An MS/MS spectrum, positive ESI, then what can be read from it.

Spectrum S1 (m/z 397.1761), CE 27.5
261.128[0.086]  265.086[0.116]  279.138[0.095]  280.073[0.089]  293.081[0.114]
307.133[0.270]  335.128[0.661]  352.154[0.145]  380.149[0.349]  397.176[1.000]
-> Ion C22H25N2O5+; neutral C22H24N2O5, RDBE 12; structure open.
Peak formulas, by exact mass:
- m/z 397.176 C22H25N2O5+ precursor
- m/z 380.149 C22H22NO5+ (loss of NH3)
- m/z 352.154 C21H22NO4+ (loss of CH3NO)
- m/z 335.128 C21H19O4+ (loss of CH6N2O)
- m/z 307.133 C20H19O3+ (loss of C2H6N2O2)
- m/z 293.081 C18H13O4+
- m/z 280.073 C17H12O4+•
- m/z 265.086 C17H13O3+
- m/z 261.128 C19H17O+

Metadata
Source given for the study: Boehmeria nivea
MS platform: Q Exactive
Project: Reference metabolome of Boehmeria nivea, several tissues, redundant spectra removed
